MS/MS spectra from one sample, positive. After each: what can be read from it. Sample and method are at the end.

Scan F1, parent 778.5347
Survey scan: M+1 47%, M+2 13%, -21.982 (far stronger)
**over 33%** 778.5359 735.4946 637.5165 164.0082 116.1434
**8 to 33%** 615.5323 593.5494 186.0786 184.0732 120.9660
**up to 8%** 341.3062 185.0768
Ion formula C42H78NNaO8P+; adduct and structure open. Elutes at 9.3 min. CE 22.5.
Peak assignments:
116.1434 C7H18N+
164.0082 C2H8NNaO4P+
341.3062 C21H41O3+
637.5165 C40H70NaO4+
735.4946 C40H73NaO8P+ (C2H5N lost)
778.5359 C42H78NNaO8P+ (precursor)

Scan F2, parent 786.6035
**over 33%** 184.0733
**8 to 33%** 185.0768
Ion formula C44H85NO8P+; adduct and structure open. Likely class: Glycerophospholipids. Elutes at 9.5 min. CE 22.5.
Peak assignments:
184.0733 C5H15NO4P+

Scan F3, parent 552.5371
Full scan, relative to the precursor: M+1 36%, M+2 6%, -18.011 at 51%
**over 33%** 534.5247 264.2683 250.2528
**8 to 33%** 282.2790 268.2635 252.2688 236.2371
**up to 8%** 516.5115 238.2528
Cer 35:1;O2, C35H69NO3, [M+H]+; ceramide by its class-specific fragments. Elutes at 9.3 min. CE 22.5.
Peak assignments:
236.2371 C16H30N+
238.2528 C16H32N+
250.2528 C17H32N+
252.2688 C17H34N+
264.2683 C18H34N+
268.2635 C17H34NO+
282.2790 C18H36NO+
516.5115 C35H66NO+ (2 H2O lost)
534.5247 C35H68NO2+ (H2O lost)

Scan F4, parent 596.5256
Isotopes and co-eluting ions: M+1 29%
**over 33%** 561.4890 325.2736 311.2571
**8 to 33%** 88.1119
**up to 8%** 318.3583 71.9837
Head-group and chain ions give diacylglycerol: DG 16:1_17:1, C36H66O5, [M+NH4]+. Double-bond positions are not determined. Elutes at 9.3 min. CE 22.5.
Peak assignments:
88.1119 C5H14N+
311.2571 C19H35O3+
325.2736 C20H37O3+
561.4890 C36H65O4+ (H2O + NH3 lost)

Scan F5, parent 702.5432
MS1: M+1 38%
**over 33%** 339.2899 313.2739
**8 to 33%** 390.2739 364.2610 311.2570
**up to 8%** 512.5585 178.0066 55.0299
Ion formula C39H77NO7P+; adduct and structure open. Elutes at 9.4 min. CE 22.5.
Peak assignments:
311.2570 C19H35O3+
313.2739 C19H37O3+
339.2899 C21H39O3+
364.2610 C18H39NO4P+

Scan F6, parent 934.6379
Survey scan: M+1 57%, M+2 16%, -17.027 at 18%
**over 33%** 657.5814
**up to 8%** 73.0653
Lipid: PI 40:3 (C49H89O13P, [M+NH4]+). Only the total of carbons and double bonds is known. Elutes at 9.2 min. CE 22.5.
Peak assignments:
73.0653 C4H9O+
657.5814 C43H77O4+

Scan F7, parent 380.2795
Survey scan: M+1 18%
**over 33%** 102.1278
Ion formula C22H38NO4+; adduct and structure open. Elutes at 9.3 min. CE 22.5.
Peak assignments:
102.1278 C6H16N+

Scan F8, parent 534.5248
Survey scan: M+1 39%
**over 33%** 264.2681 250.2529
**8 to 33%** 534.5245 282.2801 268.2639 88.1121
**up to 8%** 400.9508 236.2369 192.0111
Ion formula C35H68NO2+; adduct and structure open. Likely class: Sphingolipids. Elutes at 9.3 min. CE 22.5.
Peak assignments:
88.1121 C5H14N+
236.2369 C16H30N+
250.2529 C17H32N+
264.2681 C18H34N+
268.2639 C17H34NO+
282.2801 C18H36NO+
534.5245 C35H68NO2+ (precursor)

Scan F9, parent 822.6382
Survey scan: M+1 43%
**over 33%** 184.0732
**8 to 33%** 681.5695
Lipid PC O-40:5 (C48H88NO7P, [M+H]+); chains and positions are not fixed. Elutes at 9.3 min. CE 22.5.
Peak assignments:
184.0732 C5H15NO4P+

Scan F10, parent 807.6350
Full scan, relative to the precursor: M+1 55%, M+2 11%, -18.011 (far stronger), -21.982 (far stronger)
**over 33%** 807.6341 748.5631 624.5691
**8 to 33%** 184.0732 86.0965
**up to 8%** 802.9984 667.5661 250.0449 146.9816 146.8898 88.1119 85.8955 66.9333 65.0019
Lipid SM 40:2;O2 (C45H89N2O6P, [M+Na]+); chains and positions are not fixed. Elutes at 9.5 min. CE 22.5.
Peak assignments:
86.0965 C5H12N+
88.1119 C5H14N+
146.9816 C2H5NaO4P+
250.0449 C6H14NNaO6P+
748.5631 C42H80NNaO6P+ (C3H9N lost)
807.6341 C45H89N2NaO6P+ (precursor)

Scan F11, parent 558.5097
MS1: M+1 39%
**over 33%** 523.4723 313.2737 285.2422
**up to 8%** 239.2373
[M+NH4]+ of DG 14:0_16:0, C33H64O5 (rule-based lipid annotation). The spectrum gives chain length, not branching or attachment site. Elutes at 9.5 min. CE 22.5.
Peak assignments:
285.2422 C17H33O3+
313.2737 C19H37O3+
523.4723 C33H63O4+ (H2O + NH3 lost)

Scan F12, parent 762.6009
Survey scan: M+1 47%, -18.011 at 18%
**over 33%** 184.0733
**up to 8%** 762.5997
Likely formula C42H84NO8P ([M+H]+, ion C42H85NO8P+). Likely class: Glycerophospholipids. Elutes at 9.2 min. CE 22.5.
Peak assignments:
184.0733 C5H15NO4P+
762.5997 C42H85NO8P+ (precursor)

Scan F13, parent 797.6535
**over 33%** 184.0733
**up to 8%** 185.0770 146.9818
Lipid SM 41:3;O2 (C46H89N2O6P, [M+H]+); chains and positions are not fixed. Elutes at 9.2 min. CE 22.5.
Peak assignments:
184.0733 C5H15NO4P+

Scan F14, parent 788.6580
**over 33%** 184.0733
Likely formula C45H90NO7P ([M+H]+, ion C45H91NO7P+). Likely class: Glycerophospholipids. Elutes at 9.5 min. CE 22.5.
Peak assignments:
184.0733 C5H15NO4P+

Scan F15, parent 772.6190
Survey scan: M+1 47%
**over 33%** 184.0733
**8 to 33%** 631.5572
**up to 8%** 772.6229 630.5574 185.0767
Lipid: PC O-36:2 (C44H86NO7P, [M+H]+). Elutes at 9.3 min. CE 22.5.
Peak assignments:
184.0733 C5H15NO4P+
630.5574 C37H77NO4P+
772.6229 C44H87NO7P+ (precursor)

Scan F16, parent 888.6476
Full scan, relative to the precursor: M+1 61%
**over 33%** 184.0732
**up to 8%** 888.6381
Lipid: PC 44:7 (C52H90NO8P, [M+H]+). Elutes at 9.4 min. CE 22.5.
Peak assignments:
184.0732 C5H15NO4P+
888.6381 C52H91NO8P+ (precursor)

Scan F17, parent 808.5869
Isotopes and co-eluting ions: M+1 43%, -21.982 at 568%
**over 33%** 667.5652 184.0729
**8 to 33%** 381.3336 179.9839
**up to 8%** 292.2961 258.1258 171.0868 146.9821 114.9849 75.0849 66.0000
Ion formula C44H84NNaO8P+; adduct and structure open. Likely class: Glycerophospholipids. Another ion of the same compound would help confirm this. Elutes at 9.5 min. CE 22.5.
Peak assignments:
146.9821 C2H5NaO4P+
292.2961 C18H39NNa+
381.3336 C22H46NaO3+

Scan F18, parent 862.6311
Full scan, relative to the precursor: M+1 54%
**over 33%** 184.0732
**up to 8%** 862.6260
[M+H]+ of PC 42:6, C50H88NO8P (rule-based lipid annotation). Only the total of carbons and double bonds is known. Elutes at 9.5 min. CE 22.5.
Peak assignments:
184.0732 C5H15NO4P+
862.6260 C50H89NO8P+ (precursor)

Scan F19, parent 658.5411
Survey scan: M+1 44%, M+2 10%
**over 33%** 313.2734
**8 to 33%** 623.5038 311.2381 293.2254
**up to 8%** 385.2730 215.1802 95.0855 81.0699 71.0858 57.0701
Head-group and chain ions give diacylglycerol: DG 16:0_22:6, C41H68O5, [M+NH4]+. Double-bond positions are not determined. Elutes at 9.3 min. CE 22.5.
Peak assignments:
71.0858 C5H11+
81.0699 C6H9+
215.1802 C16H23+
293.2254 C22H29+
311.2381 C22H31O+
313.2734 C19H37O3+
385.2730 C25H37O3+
623.5038 C41H67O4+ (H2O + NH3 lost)

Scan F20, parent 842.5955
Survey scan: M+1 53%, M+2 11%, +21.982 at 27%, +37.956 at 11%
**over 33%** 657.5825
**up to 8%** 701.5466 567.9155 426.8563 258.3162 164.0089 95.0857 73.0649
[M+H]+ of PS 40:3, C46H84NO10P (rule-based lipid annotation). Sum composition; the individual chains are not resolved. Elutes at 9.4 min. CE 22.5.
Peak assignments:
657.5825 C43H77O4+
701.5466 C40H78O7P+

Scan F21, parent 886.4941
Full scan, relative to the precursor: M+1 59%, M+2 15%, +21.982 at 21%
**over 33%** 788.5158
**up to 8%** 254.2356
Unassigned. Elutes at 9.2 min. CE 22.5.

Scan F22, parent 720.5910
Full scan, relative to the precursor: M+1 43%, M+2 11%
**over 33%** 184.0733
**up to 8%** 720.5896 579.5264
Lipid PC O-32:0 (C40H82NO7P, [M+H]+); chains and positions are not fixed. Elutes at 9.2 min. CE 22.5.
Peak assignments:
184.0733 C5H15NO4P+
720.5896 C40H83NO7P+ (precursor)

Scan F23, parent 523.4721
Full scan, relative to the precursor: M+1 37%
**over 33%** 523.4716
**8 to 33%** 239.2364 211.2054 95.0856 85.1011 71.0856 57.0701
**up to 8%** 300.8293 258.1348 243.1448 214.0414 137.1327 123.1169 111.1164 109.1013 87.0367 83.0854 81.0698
Likely formula C33H64O5 ([M+H-H2O]+, ion C33H63O4+). Likely class: Glycerolipids. Elutes at 9.5 min. CE 22.5.
Peak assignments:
57.0701 C4H9+
71.0856 C5H11+
81.0698 C6H9+
83.0854 C6H11+
85.1011 C6H13+
95.0856 C7H11+
109.1013 C8H13+
111.1164 C8H15+
123.1169 C9H15+
137.1327 C10H17+
211.2054 C14H27O+
239.2364 C16H31O+
523.4716 C33H63O4+ (precursor)

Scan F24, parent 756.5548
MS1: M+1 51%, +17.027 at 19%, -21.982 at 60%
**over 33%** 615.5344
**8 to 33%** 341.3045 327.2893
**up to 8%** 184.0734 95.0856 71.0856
PE 37:3, C42H78NO8P, [M+H]+; phosphatidylethanolamine by its class-specific fragments. Only the total of carbons and double bonds is known. Elutes at 9.2 min. CE 22.5.
Peak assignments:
327.2893 C20H39O3+
341.3045 C21H41O3+
615.5344 C40H71O4+

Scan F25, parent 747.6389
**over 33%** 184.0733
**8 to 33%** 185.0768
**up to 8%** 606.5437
Likely formula C42H87N2O6P ([M+H]+, ion C42H88N2O6P+). Likely class: Sphingolipids. Elutes at 9.3 min. CE 22.5.
Peak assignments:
184.0733 C5H15NO4P+

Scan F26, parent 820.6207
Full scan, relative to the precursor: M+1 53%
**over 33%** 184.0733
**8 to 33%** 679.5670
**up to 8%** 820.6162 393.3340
[M+H]+ of PC O-40:6, C48H86NO7P (rule-based lipid annotation). Elutes at 9.2 min. CE 22.5.
Peak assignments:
184.0733 C5H15NO4P+
393.3340 C25H45O3+
820.6162 C48H87NO7P+ (precursor)

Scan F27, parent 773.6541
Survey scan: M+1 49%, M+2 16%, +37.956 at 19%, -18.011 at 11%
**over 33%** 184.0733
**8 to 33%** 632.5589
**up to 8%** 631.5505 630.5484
Fragments are those of a sphingomyelin. Mass fits SM 39:1;O2, C44H89N2O6P, as [M+H]+. Only the total of carbons and double bonds is known. Elutes at 9.4 min. CE 22.5.
Peak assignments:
184.0733 C5H15NO4P+

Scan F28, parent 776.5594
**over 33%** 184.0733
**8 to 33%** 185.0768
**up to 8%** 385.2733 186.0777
Ion formula C45H79NO7P+; adduct and structure open. Likely class: Glycerophospholipids. Elutes at 9.2 min. CE 22.5.
Peak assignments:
184.0733 C5H15NO4P+

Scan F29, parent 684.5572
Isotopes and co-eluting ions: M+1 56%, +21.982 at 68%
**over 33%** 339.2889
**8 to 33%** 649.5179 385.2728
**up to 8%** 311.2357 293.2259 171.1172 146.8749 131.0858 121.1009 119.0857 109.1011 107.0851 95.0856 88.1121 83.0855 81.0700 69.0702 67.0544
Fragments are those of a diacylglycerol. Mass fits DG 18:1_22:6, C43H70O5, as [M+NH4]+. Chain lengths come from the fragments; sn-positions and double-bond positions are open. Elutes at 9.4 min. CE 22.5.
Peak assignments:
69.0702 C5H9+
81.0700 C6H9+
83.0855 C6H11+
88.1121 C5H14N+
95.0856 C7H11+
107.0851 C8H11+
109.1011 C8H13+
121.1009 C9H13+
131.0858 C10H11+
171.1172 C13H15+
293.2259 C22H29+
311.2357 C22H31O+
339.2889 C21H39O3+
385.2728 C25H37O3+
649.5179 C43H69O4+ (H2O + NH3 lost)

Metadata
Sample origin: Homo sapiens
MS platform: Thermo Q Exactive Orbitrap
Treatment: untreated control
Time: 24 h
Method: Reversed phase; Acquity CSH C18 (100 x 2.1mm, 1.7um)
Strain: HepG2
Material: HepG2 cells
Run details: variable: Control
Study: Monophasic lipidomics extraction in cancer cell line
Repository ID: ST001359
